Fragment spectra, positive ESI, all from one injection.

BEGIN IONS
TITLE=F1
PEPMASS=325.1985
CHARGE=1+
69.0699 3 C5H9+
111.1170 11 C8H15+
127.0365 26 C4H8NaO3+ (loss of C12H22O2)
202.8739 6
215.1428 3 C15H19O+ (loss of CH11NaO4)
218.8688 4
220.8854 6
221.1516 6 C12H22NaO2+ (loss of C4H8O3)
296.9547 7
325.1981 100 C16H30NaO5+ precursor
END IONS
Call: C16H30NaO5+; most likely C16H30O5 as [M+Na]+. No structure assigned. Class: Carboxylic acids and derivatives. Estimated probability 0.92. It comes off at 13.7 min. CE 32.
Chance of each structure for C16H30O5 [M+Na]+: CC(C)C(=O)OCC(C)(C)C(OC(=O)C(C)(C)O)C(C)C (in silico), p=7%; CC(C)C(=O)OC(C(C)C)C(C)(C)COC(=O)C(C)(C)O (in silico), p=3%; other, p=90%

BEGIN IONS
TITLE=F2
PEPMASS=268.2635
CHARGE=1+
57.0702 2 C4H9+
67.0611 1
69.0700 1 C5H9+ (loss of C12H25NO)
71.0858 2 C5H11+ (loss of C12H23NO)
81.0699 1 C6H9+ (loss of C11H25NO)
85.1011 1 C6H13+ (loss of C11H21NO)
95.0855 2 C7H11+ (loss of C10H23NO)
109.1014 1 C8H13+ (loss of C9H21NO)
211.2067 2 C14H27O+ (loss of C3H7N)
268.2636 100 C17H34NO+ precursor
END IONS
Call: The ion is C17H34NO+. Estimated probability 0.99. It comes off at 14.6 min. CE 32.

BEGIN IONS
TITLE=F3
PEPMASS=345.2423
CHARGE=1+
91.0542 12 C7H7+
119.0859 12 C9H11+
131.0864 17 C10H11+
137.0960 12 C9H13O+
159.0808 18 C11H11O+ (loss of C11H22O2)
215.1430 33 C15H19O+ (loss of C7H14O2)
229.1588 20 C16H21O+ (loss of C6H12O2)
309.2215 33 C22H29O+ (loss of 2 H2O)
327.2317 100 C22H31O2+ (loss of H2O)
345.2433 84 C22H33O3+ precursor
END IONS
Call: The ion is C22H33O3+. Estimated probability 1.00. It comes off at 13.2 min. CE 32.

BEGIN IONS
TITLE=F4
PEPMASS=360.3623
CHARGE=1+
58.0655 9 C3H8N+
80.9481 5
91.0544 27 C7H7+
97.1051 2
205.8981 2
266.9843 2
268.3000 17 C18H38N+ (loss of C7H8)
298.3175 2
360.3615 100 C25H46N+ precursor
END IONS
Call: [M]+ of C25H46N: Cetalkonium, CCCCCCCCCCCCCCCC[N+](C)(C)Cc1ccccc1, or an isomer much like it. Class: Benzene and substituted derivatives. Estimated probability 0.95. It comes off at 14.4 min. CE 32.
Chance of each structure for C25H46N [M]+: Cetalkonium, CCCCCCCCCCCCCCCC[N+](C)(C)Cc1ccccc1, p=95%; other, p=5%

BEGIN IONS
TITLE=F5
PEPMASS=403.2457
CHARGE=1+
341.2072 1
367.2284 1
371.1434 1
385.2348 9 C22H34NaO4+ (loss of H2O)
389.1481 1
403.2460 100 C22H36NaO5+ precursor
END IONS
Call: C22H36NaO5+; most likely C22H36O5 as [M+Na]+. No structure assigned. Estimated probability 0.95. It comes off at 13.1 min. CE 32.
Chance of each structure for C22H36O5 [M+Na]+: Limaprost, CCCCC(C)CC(O)C=CC1C(O)CC(=O)C1CCCCC=CC(=O)O, p=30%; 16,16-dimethyl Prostaglandin E2, CCCCC(C)(C)C(O)C=CC1C(O)CC(=O)C1CC=CCCCC(=O)O, p=15%; 1a,1b-dihomo-PGE2 (LMFA03010155), CCCCCC(O)C=CC1C(O)CC(=O)C1CC=CCCCCCC(=O)O, p=10%; CCCCCC(O)C=CC1C(O)CC(O)C1CC=CCC1CC1(C)C(=O)O, p=3%; other, p=42%

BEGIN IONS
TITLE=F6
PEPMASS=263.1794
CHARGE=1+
93.0699 66 C7H9+ (loss of C13H14)
105.0701 64 C8H9+ (loss of C12H14)
119.0855 100 C9H11+ (loss of C11H12)
121.1016 47 C9H13+ (loss of C11H10)
133.1013 92 C10H13+ (loss of C10H10)
147.1169 63 C11H15+ (loss of C9H8)
161.0974 53
203.1798 99
207.1205 60
245.1906 68
END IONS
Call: The ion is C20H23+. Another ion of the same compound would help confirm this. Estimated probability 0.94. It comes off at 12.2 min. CE 32.

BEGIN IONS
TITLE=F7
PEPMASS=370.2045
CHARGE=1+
81.0700 21 C6H9+
91.0544 30 C7H7+
105.0701 49 C8H9+
119.0856 54 C9H11+
122.0271 100 C3H8NO2S+
123.1168 23 C9H15+
133.1013 47 C10H13+
147.1171 26 C11H15+
189.1638 88 C14H21+ (loss of C5H11NO4S)
370.2025 33 C19H32NO4S+ precursor
END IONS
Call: C19H32NO4S+; most likely C19H31NO4S as [M+H]+. No structure assigned. Estimated probability 0.92. It comes off at 13.4 min. CE 32.
Chance of each structure for C19H31NO4S [M+H]+: CCCCCCCC=CC=CC=CC(CC(=O)O)SCC(N)C(=O)O (in silico), p=14%; other, p=86%

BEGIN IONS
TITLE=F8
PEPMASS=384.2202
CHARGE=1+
91.0543 28 C7H7+
105.0701 45 C8H9+
119.0857 48 C9H11+
122.0272 55 C3H8NO2S+
133.1013 38 C10H13+
147.0804 20 C10H11O+
147.1169 30 C11H15+
189.1639 100 C14H21+ (loss of C6H13NO4S)
203.1794 32 C15H23+ (loss of C5H11NO4S)
231.1739 37 C16H23O+ (loss of C4H11NO3S)
END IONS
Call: C20H34NO4S+; most likely C20H33NO4S as [M+H]+. No structure assigned. Estimated probability 0.72. It comes off at 13.9 min. CE 32.

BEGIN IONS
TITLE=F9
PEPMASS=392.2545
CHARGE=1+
57.0703 44 C4H9+
149.0240 12 C8H5O3+
149.0602 7 C9H9O2+
150.0272 6
207.1129 21 C11H15N2O2+ (loss of C10H19NO2)
224.1413 14 C13H20O3+•
308.1971 100 C16H26N3O3+ (loss of C5H8O)
308.2789 5
374.2441 67 C21H32N3O3+ (loss of H2O)
392.2563 54 C21H34N3O4+ precursor
END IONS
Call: C21H34N3O4+; most likely C21H33N3O4 as [M+H]+. No structure assigned. Estimated probability 0.74. It comes off at 13.5 min. CE 32.
Chance of each structure for C21H33N3O4 [M+H]+: CC(C)(C)C(=O)Nc1cc(NC(=O)C(C)(C)C)c(O)c(NC(=O)C(C)(C)C)c1 (in silico), p=19%; other, p=81%

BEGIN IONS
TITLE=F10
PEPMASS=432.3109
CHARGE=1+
76.0393 20 C2H6NO2+
149.1323 12 C11H17+
158.0819 19 C7H12NO3+
161.1326 13 C12H17+
175.1513 12
201.1644 14 C15H21+
215.1797 15 C16H23+
321.2567 26
339.2686 39 C24H35O+ (loss of C2H7NO3)
414.2995 100 C26H40NO3+ (loss of H2O)
END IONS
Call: The ion is C26H42NO4+. Estimated probability 1.00. It comes off at 14.1 min. CE 32.

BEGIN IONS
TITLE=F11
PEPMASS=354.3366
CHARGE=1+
57.0705 31 C4H9+
69.0702 72 C5H9+
83.0856 52 C6H11+
95.0856 42 C7H11+
97.1015 100 C7H13+
109.1018 37 C8H13+
111.1171 49 C8H15+
285.0097 45
319.3010 34
354.3340 44 C22H44NO2+ precursor
END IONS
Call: The ion is C22H44NO2+. Estimated probability 0.99. It comes off at 15.0 min. CE 32.
Chance of each structure for C22H40O2 [M+NH4]+: [(E)-nonadec-8-enyl] prop-2-enoate, C=CC(=O)OCCCCCCCC=CCCCCCCCCCC, p=21%; other, p=79%

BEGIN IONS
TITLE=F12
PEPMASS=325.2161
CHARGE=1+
155.0856 6 C12H11+ (loss of C10H18O2)
159.0805 9 C11H11O+ (loss of C11H18O)
167.0857 8 C13H11+ (loss of C9H18O2)
169.1006 6 C13H13+ (loss of C9H16O2)
181.1011 8 C14H13+ (loss of C8H16O2)
195.1168 6 C15H15+ (loss of C7H14O2)
215.1432 15 C15H19O+ (loss of C7H10O)
279.2142 7
307.2061 22 C22H27O+ (loss of H2O)
325.2165 100 C22H29O2+ precursor
END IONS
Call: The ion is C22H29O2+. Estimated probability 1.00. It comes off at 12.9 min. CE 32.

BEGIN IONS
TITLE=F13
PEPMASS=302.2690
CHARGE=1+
88.0755 100 C4H10NO+
106.0858 85 C4H12NO2+ (loss of C13H24O)
241.2159 60 C15H29O2+ (loss of C2H7NO)
302.2702 79 C17H36NO3+ precursor
END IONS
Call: C17H36NO3+; most likely C17H35NO3 as [M+H]+. No structure assigned. Class: Fatty Acyls. Estimated probability 1.00. It comes off at 14.4 min. CE 32.
Chance of each structure for C17H35NO3 [M+H]+: N,N-bis(2-hydroxyethyl)tridecanamide, CCCCCCCCCCCCC(=O)N(CCO)CCO, p=48%; 2-(2-hydroxyethylamino)ethyl tridecanoate, CCCCCCCCCCCCC(=O)OCCNCCO, p=6%; other, p=46%

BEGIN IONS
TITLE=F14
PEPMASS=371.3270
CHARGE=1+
268.2638 100 C17H34NO+ (loss of C4H9NO2)
283.2626 5 C18H35O2+ (loss of C3H8N2O)
END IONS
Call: The ion is C21H43N2O3+. Estimated probability 1.00. It comes off at 14.6 min. CE 32.

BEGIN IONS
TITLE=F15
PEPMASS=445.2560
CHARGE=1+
80.9479 2
167.1048 2 C8H16NaO2+
171.0062 2
185.1160 7
189.0159 5 C8H6NaO4+
216.8789 2
301.1418 5 C16H22NaO4+ (loss of C8H16O2)
333.1306 11 C16H22NaO6+ (loss of C8H16)
445.2551 100 C24H38NaO6+ precursor
END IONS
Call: C24H38NaO6+; most likely C24H38O6 as [M+Na]+. No structure assigned. Estimated probability 0.99. It comes off at 14.7 min. CE 32.

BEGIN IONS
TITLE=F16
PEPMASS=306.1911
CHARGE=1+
55.0545 35 C4H7+
83.0857 100 C6H11+
101.0961 41 C6H13O+
203.8744 17
207.0862 20 C8H15O6+ (loss of C6H13N)
219.8678 21
220.8806 13
221.8837 20
246.9020 11
289.1638 32 C14H25O6+ (loss of NH3)
END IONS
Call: C14H28NO6+; most likely C14H24O6 as [M+NH4]+. No structure assigned. Estimated probability 0.99. It comes off at 12.9 min. CE 32.
Chance of each structure for C14H24O6 [M+NH4]+: 1,3,10,12-tetraoxacyclooctadecane-2,11-dione, O=C1OCCCCCCOC(=O)OCCCCCCO1, p=49%; 6,14-dimethyl-1,3,9,11-tetraoxacyclohexadecane-2,10-dione, CC1CCOC(=O)OCCC(C)CCOC(=O)OCC1, p=7%; other, p=44%

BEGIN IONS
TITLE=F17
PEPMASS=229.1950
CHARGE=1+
117.0701 12 C9H9+ (loss of C8H16)
131.0858 24 C10H11+ (loss of C7H14)
145.0652 4
145.1015 31 C11H13+ (loss of C6H12)
159.1168 22 C12H15+ (loss of C5H10)
169.1011 11
173.1320 12 C13H17+ (loss of C4H8)
183.1168 7
211.1114 8
229.1961 100 C17H25+ precursor
END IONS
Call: The ion is C17H25+. Estimated probability 1.00. It comes off at 12.2 min. CE 32.

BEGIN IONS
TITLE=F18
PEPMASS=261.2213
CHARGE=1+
55.0546 8 C4H7+
83.0857 9 C6H11+ (loss of C12H18O)
93.0701 5 C7H9+ (loss of C11H20O)
119.0854 6 C9H11+ (loss of C9H18O)
121.0644 9 C8H9O+ (loss of C10H20)
133.1014 8 C10H13+ (loss of C8H16O)
191.1433 30 C13H19O+ (loss of C5H10)
203.1797 10 C15H23+ (loss of C3H6O)
243.2117 6 C18H27+ (loss of H2O)
261.2223 100 C18H29O+ precursor
END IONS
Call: The ion is C18H29O+. Estimated probability 1.00. It comes off at 12.4 min. CE 32.

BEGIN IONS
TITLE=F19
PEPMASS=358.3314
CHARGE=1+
80.9476 4
86.0968 4 C5H12N+
269.2476 100 C17H33O2+ (loss of C4H11NO)
358.3311 34 C21H44NO3+ precursor
END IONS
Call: The ion is C21H44NO3+. Estimated probability 0.96. It comes off at 14.3 min. CE 32.

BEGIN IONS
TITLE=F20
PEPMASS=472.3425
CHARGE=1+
60.0814 12 C3H10N+
67.0546 11 C5H7+
79.0547 10 C6H7+
81.0701 10 C6H9+
85.0285 38 C4H5O2+
91.0547 9 C7H7+
93.0703 14 C7H9+
95.0857 8 C7H11+
119.0863 9 C9H11+
472.3446 100 C29H46NO4+ precursor
END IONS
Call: The ion is C29H46NO4+. Class: Fatty Acyls. Estimated probability 1.00. It comes off at 14.2 min. CE 32.

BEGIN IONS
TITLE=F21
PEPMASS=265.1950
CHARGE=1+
67.0544 72 C5H7+ (loss of C15H18)
81.0700 100 C6H9+ (loss of C14H16)
93.0700 20 C7H9+ (loss of C13H16)
95.0857 86 C7H11+ (loss of C13H14)
107.0859 20 C8H11+ (loss of C12H14)
109.1015 37 C8H13+ (loss of C12H12)
121.1014 31 C9H13+ (loss of C11H12)
123.1170 35 C9H15+ (loss of C11H10)
135.1165 27 C10H15+ (loss of C10H10)
137.1323 24 C10H17+ (loss of C10H8)
END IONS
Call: The ion is C20H25+. Estimated probability 0.92. It comes off at 12.4 min. CE 32.

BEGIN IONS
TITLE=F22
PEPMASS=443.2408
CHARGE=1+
80.9477 3
171.0050 3
189.0157 7 C8H6NaO4+
259.0574 19 C12H12NaO5+ (loss of C12H24O)
301.1405 19 C16H22NaO4+ (loss of C8H14O2)
331.1154 4 C16H20NaO6+ (loss of C8H16)
371.1825 67 C20H28NaO5+ (loss of C4H8O)
371.2896 3
443.2393 100 C24H36NaO6+ precursor
END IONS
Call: C24H36NaO6+; most likely C24H36O6 as [M+Na]+. No structure assigned. Class: Benzene and substituted derivatives. Estimated probability 0.94. It comes off at 15.2 min. CE 32.

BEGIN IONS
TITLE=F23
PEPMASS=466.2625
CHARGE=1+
93.0697 16 C7H9+
117.0698 17 C9H9+
129.0702 17 C10H9+
131.0857 24 C10H11+
148.0425 100 C5H10NO2S+
157.1012 16 C12H13+
301.2130 21
327.2335 57
448.2549 30
466.2627 49 C25H40NO5S+ precursor
END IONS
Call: The ion is C25H40NO5S+. Estimated probability 0.96. It comes off at 12.6 min. CE 32.

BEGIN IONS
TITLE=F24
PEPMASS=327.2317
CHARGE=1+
98.9841 28
129.0693 7 C10H9+ (loss of C12H22O2)
131.0858 9 C10H11+ (loss of C12H20O2)
145.0654 10 C10H9O+ (loss of C12H22O)
159.0807 11 C11H11O+ (loss of C11H20O)
174.9905 7
215.1429 21 C15H19O+ (loss of C7H12O)
229.1595 15 C16H21O+ (loss of C6H10O)
309.2220 29 C22H29O+ (loss of H2O)
327.2327 100 C22H31O2+ precursor
END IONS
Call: The ion is C22H31O2+. Estimated probability 1.00. It comes off at 13.2 min. CE 32.

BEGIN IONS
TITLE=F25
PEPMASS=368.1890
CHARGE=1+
79.0542 25 C6H7+
91.0543 30 C7H7+
117.0697 34 C9H9+
122.0272 63 C3H8NO2S+
131.0862 40 C10H11+
132.0112 38 C4H6NO2S+
145.1016 27 C11H13+
187.1477 49 C14H19+ (loss of C5H11NO4S)
308.1687 28 C17H26NO2S+ (loss of C2H4O2)
368.1878 100 C19H30NO4S+ precursor
END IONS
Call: C19H30NO4S+; most likely C19H29NO4S as [M+H]+. No structure assigned. Estimated probability 0.80. It comes off at 12.8 min. CE 32.

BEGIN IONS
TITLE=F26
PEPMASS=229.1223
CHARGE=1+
117.0700 34 C9H9+ (loss of C6H8O2)
131.0857 73 C10H11+ (loss of C5H6O2)
145.1013 99 C11H13+ (loss of C4H4O2)
159.1167 70 C12H15+ (loss of C3H2O2)
169.1008 40 C13H13+ (loss of C2H4O2)
173.1318 40 C13H17+ (loss of C2O2)
183.1166 24 C14H15+ (loss of CH2O2)
187.1480 16
211.1114 29 C15H15O+ (loss of H2O)
229.1214 100 C15H17O2+ precursor
END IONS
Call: The ion is C15H17O2+. Estimated probability 1.00. It comes off at 12.2 min. CE 32.

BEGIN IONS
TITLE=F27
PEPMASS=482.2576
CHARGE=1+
91.0542 34 C7H7+
105.0704 30 C8H9+
117.0702 37 C9H9+
122.0272 100 C3H8NO2S+
129.0699 35 C10H9+
131.0858 42 C10H11+
143.0855 29 C11H11+
145.1013 26 C11H13+
157.1018 29 C12H13+
422.1755 35 C22H30O6S+•
END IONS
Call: C25H40NO6S+; most likely C25H39NO6S as [M+H]+. No structure assigned. Estimated probability 0.93. It comes off at 12.4 min. CE 32.

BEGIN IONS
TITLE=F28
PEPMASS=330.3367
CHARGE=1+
57.0700 2 C4H9+
70.0650 2
71.0856 1 C5H11+
80.9474 1
88.0758 5
98.9841 4
102.0909 1
106.0865 4
312.3288 4
330.3367 100 C20H44NO2+ precursor
END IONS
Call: The ion is C20H44NO2+. Estimated probability 1.00. It comes off at 14.0 min. CE 32.

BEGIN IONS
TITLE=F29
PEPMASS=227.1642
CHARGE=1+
84.9599 73
95.0858 70 C7H11+ (loss of C6H12O3)
109.1014 84 C8H13+ (loss of C5H10O3)
121.1015 51 C9H13+ (loss of C4H10O3)
135.1172 65 C10H15+ (loss of C3H8O3)
141.0912 80 C8H13O2+ (loss of C5H10O)
149.1327 80 C11H17+ (loss of C2H6O3)
151.1486 100 C11H19+ (loss of C2H4O3)
191.1801 92
212.9446 61
END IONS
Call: C13H23O3+; most likely C13H22O3 as [M+H]+. No structure assigned. Estimated probability 0.90. It comes off at 12.7 min. CE 32.

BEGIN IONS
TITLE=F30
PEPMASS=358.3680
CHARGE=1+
57.0701 1 C4H9+
70.0652 2 C4H8N+
71.0853 1 C5H11+
88.0757 6 C4H10NO+
102.0919 2 C5H12NO+
106.0865 4 C4H12NO2+
257.1433 2
269.2463 1
340.3569 4 C22H46NO+ (loss of H2O)
358.3679 100 C22H48NO2+ precursor
END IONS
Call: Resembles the [M+H]+ spectrum of Lauryldiethanolamine (CCCCCCCCCCCCN(CCO)CCO, m/z 274.2741); the precursor differs by +C6H12. Likely C22H47NO2, observed as [M+H]+. The scaffold is a hypothesis. It comes off at 14.6 min. CE 32.

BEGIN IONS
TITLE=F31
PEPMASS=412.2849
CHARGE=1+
76.0393 20 C2H6NO2+
158.0813 20 C7H12NO3+
159.1168 12 C12H15+
199.1477 12 C15H19+
209.1329 21 C16H17+
213.1635 15 C16H21+ (loss of C10H17NO3)
227.1369 13
319.2426 33 C24H31+ (loss of C2H7NO3)
337.2521 68 C24H33O+ (loss of C2H5NO2)
412.2845 100 C26H38NO3+ precursor
END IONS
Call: The ion is C26H38NO3+. Class: Steroids and steroid derivatives. Possibly formed in the source. Estimated probability 0.99. It comes off at 13.4 min. CE 32.

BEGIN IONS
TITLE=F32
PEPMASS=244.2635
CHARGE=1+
57.0702 6 C4H9+ (loss of C11H25NO)
61.0613 1
61.0688 1
62.0603 10 C2H8NO+ (loss of C13H26)
71.0856 5 C5H11+ (loss of C10H23NO)
85.1011 3 C6H13+ (loss of C9H21NO)
181.9167 1
226.2522 1 C15H32N+ (loss of H2O)
244.2636 100 C15H34NO+ precursor
END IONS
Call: C15H34NO+; most likely C15H33NO as [M+H]+. No structure assigned. Estimated probability 0.99. It comes off at 12.6 min. CE 32.
Chance of each structure for C15H33NO [M+H]+: 2-(tridecan-2-ylamino)ethanol, CCCCCCCCCCCC(C)NCCO, p=16%; other, p=84%

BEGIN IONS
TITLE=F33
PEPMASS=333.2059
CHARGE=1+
157.1020 19 C12H13+ (loss of C8H16O4)
161.0959 18 C11H13O+ (loss of C9H16O3)
245.1916 30
255.1799 24
269.1904 25 C19H25O+ (loss of CH2O2 + H2O)
273.1860 80 C18H25O2+ (loss of C2H4O2)
287.1995 36
297.1834 36
315.1957 90 C20H27O3+ (loss of H2O)
333.2070 100 C20H29O4+ precursor
END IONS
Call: The ion is C20H29O4+. Estimated probability 0.99. It comes off at 12.3 min. CE 32.

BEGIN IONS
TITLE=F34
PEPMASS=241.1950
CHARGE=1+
129.0704 11 C10H9+ (loss of C8H16)
143.0858 7 C11H11+ (loss of C7H14)
171.1171 18 C13H15+ (loss of C5H10)
182.9395 5
183.9122 17
185.1322 16 C14H17+ (loss of C4H8)
199.1476 12 C15H19+ (loss of C3H6)
201.9228 7
227.9384 5
241.1958 100 C18H25+ precursor
END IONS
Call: The ion is C18H25+. Estimated probability 0.98. It comes off at 12.5 min. CE 32.

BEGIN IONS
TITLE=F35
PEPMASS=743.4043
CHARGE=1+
165.0223 8
265.0664 9 C17H10FO2+
303.1634 20 C18H22FNO2+•
321.1761 9 C21H22FN2+
355.1578 14
373.1684 57
391.1790 100
409.1895 25
725.3925 9 C40H50FN8O4+ (loss of H2O)
743.4045 11 C40H52FN8O5+ precursor
END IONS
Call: Ion C40H52FN8O5+; neutral C40H51FN8O5, RDBE 19; structure open. It comes off at 12.2 min. CE 32.

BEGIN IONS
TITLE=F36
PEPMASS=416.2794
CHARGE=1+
132.0814 3 C9H10N+
189.1513 3 C13H19N+•
200.1445 3 C14H18N+
232.1324 5
233.1410 10 C14H19NO2+•
244.2053 7 C17H26N+ (loss of C8H12O4)
246.1494 8 C15H20NO2+ (loss of C10H18O2)
289.2041 10 C18H27NO2+•
370.2739 4 C24H36NO2+ (loss of CH2O2)
416.2798 100 C25H38NO4+ precursor
END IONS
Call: The ion is C25H38NO4+. Estimated probability 0.98. It comes off at 12.5 min. CE 32.

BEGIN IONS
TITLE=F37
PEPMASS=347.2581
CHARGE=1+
69.0697 11 C5H9+
93.0697 10 C7H9+
105.0701 13 C8H9+
119.0854 13 C9H11+
131.0859 22 C10H11+
145.1011 15 C11H13+
303.2321 24
311.2389 15
329.2481 100 C22H33O2+ (loss of H2O)
347.2625 52 C22H35O3+ precursor
END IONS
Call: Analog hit: Prostaglandin A1 | CCCCCC(O)C=CC1C=CC(=O)C1CCCCCCC(=O)O | [M+H-H2O]+ | delta +28.0313 | +C2H4. Ion formula C22H35O3+. The scaffold is a hypothesis. It comes off at 13.3 min. CE 32.

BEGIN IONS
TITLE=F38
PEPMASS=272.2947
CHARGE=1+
57.0702 6 C4H9+
62.0603 9 C2H8NO+
68.0688 1
71.0857 4 C5H11+
85.1010 3 C6H13+ (loss of C11H25NO)
202.8724 1
218.8699 2
219.8758 1
220.8851 2
272.2948 100 C17H38NO+ precursor
END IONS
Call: C17H38NO+; most likely C17H37NO as [M+H]+. No structure assigned. Estimated probability 0.96. It comes off at 13.6 min. CE 32.
Chance of each structure for C17H37NO [M+H]+: CCCCCCCCCCCCCC(C)NCCO (in silico), p=12%; 2-pentadecoxyethanamine, CCCCCCCCCCCCCCCOCCN, p=10%; other, p=78%

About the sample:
Instrument: Thermo Q Exactive HF-X Orbitrap
Preparation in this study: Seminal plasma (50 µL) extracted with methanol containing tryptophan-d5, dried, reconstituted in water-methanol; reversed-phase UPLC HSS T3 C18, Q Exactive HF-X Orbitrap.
Run type: pooled QC
Sample: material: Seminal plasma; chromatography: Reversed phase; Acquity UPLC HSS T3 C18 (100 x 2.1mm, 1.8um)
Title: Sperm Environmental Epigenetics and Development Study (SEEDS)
